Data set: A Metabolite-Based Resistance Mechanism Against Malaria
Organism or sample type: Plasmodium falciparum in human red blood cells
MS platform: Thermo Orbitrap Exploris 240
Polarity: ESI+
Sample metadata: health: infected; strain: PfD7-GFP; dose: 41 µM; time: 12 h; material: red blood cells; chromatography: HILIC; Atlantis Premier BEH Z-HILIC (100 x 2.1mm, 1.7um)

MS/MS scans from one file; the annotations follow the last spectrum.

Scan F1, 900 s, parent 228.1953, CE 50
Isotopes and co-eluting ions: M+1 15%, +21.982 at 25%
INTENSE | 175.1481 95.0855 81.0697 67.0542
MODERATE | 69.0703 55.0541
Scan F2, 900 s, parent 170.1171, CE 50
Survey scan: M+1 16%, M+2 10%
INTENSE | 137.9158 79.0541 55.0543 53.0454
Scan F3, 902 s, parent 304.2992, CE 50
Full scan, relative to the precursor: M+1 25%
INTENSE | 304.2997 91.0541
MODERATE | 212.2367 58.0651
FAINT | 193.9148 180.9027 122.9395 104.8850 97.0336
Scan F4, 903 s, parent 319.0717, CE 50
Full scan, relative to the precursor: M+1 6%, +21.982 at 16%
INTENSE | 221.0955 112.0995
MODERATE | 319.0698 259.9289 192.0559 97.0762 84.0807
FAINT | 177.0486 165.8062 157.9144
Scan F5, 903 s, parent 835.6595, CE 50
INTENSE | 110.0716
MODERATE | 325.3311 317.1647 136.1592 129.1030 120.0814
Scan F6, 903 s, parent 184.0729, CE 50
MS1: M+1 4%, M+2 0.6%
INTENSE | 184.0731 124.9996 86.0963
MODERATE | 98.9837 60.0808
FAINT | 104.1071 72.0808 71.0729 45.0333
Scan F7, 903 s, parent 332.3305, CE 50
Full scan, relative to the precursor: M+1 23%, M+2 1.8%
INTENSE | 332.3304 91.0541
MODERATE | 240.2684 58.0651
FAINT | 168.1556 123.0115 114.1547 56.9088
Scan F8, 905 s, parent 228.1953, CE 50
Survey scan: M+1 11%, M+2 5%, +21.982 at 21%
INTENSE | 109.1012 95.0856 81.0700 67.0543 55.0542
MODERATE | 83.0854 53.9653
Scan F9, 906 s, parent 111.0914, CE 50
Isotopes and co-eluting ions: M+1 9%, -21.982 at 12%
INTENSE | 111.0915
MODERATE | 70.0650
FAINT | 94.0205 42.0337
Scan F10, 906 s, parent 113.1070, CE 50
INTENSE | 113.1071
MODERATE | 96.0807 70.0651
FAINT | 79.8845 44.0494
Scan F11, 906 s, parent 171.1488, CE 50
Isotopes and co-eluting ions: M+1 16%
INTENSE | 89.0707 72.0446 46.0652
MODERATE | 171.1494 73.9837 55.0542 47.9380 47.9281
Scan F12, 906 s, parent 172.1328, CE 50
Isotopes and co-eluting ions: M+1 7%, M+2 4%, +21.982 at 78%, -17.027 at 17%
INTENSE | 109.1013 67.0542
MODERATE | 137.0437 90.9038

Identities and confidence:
F1 (228.1953): Composition C13H26NO2+; not identified further.
Fragment ions: 175.1481 = C13H19+ loss of 2 H2O + NH3; 95.0855 = C7H11+; 81.0697 = C6H9+; 69.0703 = C5H9+; 67.0542 = C5H7+; 55.0541 = C4H7+
F2 (170.1171): Composition C9H16NO2+; not identified further.
Fragment ions: 79.0541 = C6H7+ loss of C3H9NO2; 55.0543 = C4H7+
F3 (304.2992): Benzododecinium, CCCCCCCCCCCC[N+](C)(C)Cc1ccccc1 or a close isomer (C21H38N, [M]+). Class: Benzene and substituted derivatives. Estimated probability 0.97.
Ranked candidates for C21H38N [M]+: Benzododecinium, CCCCCCCCCCCC[N+](C)(C)Cc1ccccc1: 0.97; none of these: 0.03
Fragment ions: 304.2997 = C21H38N+ (precursor); 212.2367 = C14H30N+ loss of C7H8; 91.0541 = C7H7+; 58.0651 = C3H8N+
F4 (319.0717): C8H20N2O7PS+; most likely C8H19N2O7PS as [M+H]+. No structure assigned. Class: Organic phosphoric acids and derivatives.
Ranked candidates for C8H19N2O7PS [M+H]+: O=P(O)(O)OCCN1CCN(CCS(=O)(=O)O)CC1 (in silico): 0.24; none of these: 0.76
Fragment ions: 319.0698 = C8H20N2O7PS+ (precursor); 221.0955 = C8H17N2O3S+ loss of H3PO4; 97.0762 = C5H9N2+; 84.0807 = C5H10N+
F5 (835.6595): Not annotated.
F6 (184.0729): Composition C5H15NO4P+; not identified further. Estimated probability 1.00.
Fragment ions: 184.0731 = C5H15NO4P+ (precursor); 124.9996 = C2H6O4P+ loss of C3H9N; 104.1071 = C5H14NO+ loss of HPO3; 98.9837 = H4O4P+ loss of C5H11N; 86.0963 = C5H12N+ loss of H3PO4; 72.0808 = C4H10N+; 60.0808 = C3H10N+; 45.0333 = C2H5O+
F7 (332.3305): Composition C23H42N+; not identified further. Class: Benzene and substituted derivatives. Estimated probability 1.00.
Fragment ions: 332.3304 = C23H42N+ (precursor); 240.2684 = C16H34N+ loss of C7H8; 91.0541 = C7H7+; 58.0651 = C3H8N+
F8 (228.1953): Composition C13H26NO2+; not identified further.
Fragment ions: 109.1012 = C8H13+; 95.0856 = C7H11+; 83.0854 = C6H11+; 81.0700 = C6H9+; 67.0543 = C5H7+; 55.0542 = C4H7+
F9 (111.0914): Composition C6H11N2+; not identified further. Estimated probability 0.99.
Fragment ions: 111.0915 = C6H11N2+ (precursor); 70.0650 = C4H8N+ loss of C2H3N; 42.0337 = C2H4N+ loss of C4H7N
F10 (113.1070): Composition C6H13N2+; not identified further. Estimated probability 1.00.
Ranked candidates for C6H12N2 [M+H]+: 2,4,5-trimethyl-2,3-dihydro-1H-imidazole, CC1=C(C)NC(C)N1: 0.06; 5,6-dimethyl-1,2,3,6-tetrahydropyrazine, CC1=NCCNC1C: 0.06; 1,2,3,6,7,8-hexahydro-1,4-diazocine, C1=NCCNCCC1: 0.06; 1-[(2R)-pyrrolidin-2-yl]ethanimine, CC(=N)C1CCCN1: 0.03; none of these: 0.79
Fragment ions: 113.1071 = C6H13N2+ (precursor); 96.0807 = C6H10N+ loss of NH3; 70.0651 = C4H8N+ loss of C2H5N; 44.0494 = C2H6N+ loss of C4H7N
F11 (171.1488): C9H19N2O+; most likely C9H18N2O as [M+H]+. No structure assigned. Class: Organic carbonic acids and derivatives. Estimated probability 0.97.
Ranked candidates for C9H18N2O [M+H]+: 3-Cyclohexyl-1,1-dimethylurea, CN(C)C(=O)NC1CCCCC1: 0.30; none of these: 0.70
Fragment ions: 171.1494 = C9H19N2O+ (precursor); 89.0707 = C3H9N2O+ loss of C6H10; 72.0446 = C3H6NO+ loss of C6H13N; 55.0542 = C4H7+; 46.0652 = C2H8N+
F12 (172.1328): Composition C9H18NO2+; not identified further. Estimated probability 0.99.
Fragment ions: 109.1013 = C8H13+ loss of CH5NO2; 67.0542 = C5H7+
